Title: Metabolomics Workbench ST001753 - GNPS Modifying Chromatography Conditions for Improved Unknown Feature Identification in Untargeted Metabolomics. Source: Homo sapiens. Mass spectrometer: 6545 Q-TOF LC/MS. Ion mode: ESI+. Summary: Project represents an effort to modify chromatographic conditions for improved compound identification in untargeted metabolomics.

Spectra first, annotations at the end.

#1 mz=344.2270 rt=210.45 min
45.034 (564) "C2H5O+"
45.044 (198)
88.077 (55)
89.060 (999) "C4H9O2+ from *CCOCCO"
97.064 (55) "C6H9O+"
100.111 (52)
105.032 (57) "C7H5O+"
116.069 (69)
123.040 (82)
133.085 (191) "C6H13O3+ from *CCOCCOCCO"
151.094 (74)
163.107 (88)
225.049 (55)
227.213 (96)
255.128 (80)
281.121 (51)
291.196 (42)
327.199 (46) "C14H31O8+ (loss of NH3)"
#2 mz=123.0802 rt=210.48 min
43.018 (429) "C2H3O+ (loss of C6H8)"
53.039 (98) "C4H5+ (loss of C4H6O)"
55.055 (265) "C4H7+ (loss of C4H4O)"
66.045 (91)
67.039 (220)
67.054 (413) "C5H7+ (loss of C3H4O)"
77.038 (187) "C6H5+ (loss of C2H6O)"
81.044 (42)
81.069 (90) "C6H9+ (loss of C2H2O)"
83.085 (254)
93.072 (87)
95.038 (141)
95.083 (78)
105.069 (105) "C8H9+ (loss of H2O)"
107.062 (64)
108.057 (109)
123.079 (999) "precursor"
#3 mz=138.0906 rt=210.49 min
43.019 (43) "C2H3O+ (loss of C6H9N)"
66.034 (23)
67.054 (13)
77.037 (21)
79.055 (64) "C6H7+ (loss of C2H5NO)"
81.057 (64)
91.055 (46) "C7H7+ (loss of CH5NO)"
93.068 (66) "C7H9+ (loss of CH3NO)"
94.064 (16)
95.072 (104)
96.084 (61)
97.113 (7)
106.063 (24)
108.079 (30) "C7H10N+ (loss of CH2O)"
110.096 (77) "C7H12N+ (loss of CO)"
120.080 (46) "C8H10N+ (loss of H2O)"
121.088 (686)
138.091 (999) "precursor"

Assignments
1 (344.2270): [M+NH4]+ of C14H30O8: heptaethylene glycol, OCCOCCOCCOCCOCCOCCOCCO. Likely class: Organooxygen compounds.
Structure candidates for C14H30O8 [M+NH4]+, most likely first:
- heptaethylene glycol, OCCOCCOCCOCCOCCOCCOCCO, p=0.92
- something else, p=0.08
2 (123.0802): Likely formula C8H10O ([M+H]+, ion C8H11O+).
3 (138.0906): Likely formula C8H11NO ([M+H]+, ion C8H12NO+).
Structure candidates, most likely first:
- 2,4,6-Trimethylpyridine 1-oxide, Cc1cc(C)[n+]([O-])c(C)c1 as [M+H]+, p=0.25
- 1-hydroxy-2,4,5-trimethylpyridin-1-ium, Cc1cc(C)[n+](O)cc1C as [M]+, p=0.13
- 1-hydroxy-2,3,6-trimethylpyridin-1-ium, Cc1ccc(C)[n+](O)c1C as [M]+, p=0.09
- 1-hydroxy-2,3,4-trimethylpyridin-1-ium, Cc1cc[n+](O)c(C)c1C as [M]+, p=0.07
- 2,3,5-trimethyl-1-oxidopyridin-1-ium, Cc1cc(C)c(C)[n+]([O-])c1 as [M+H]+, p=0.04
- something else, p=0.42
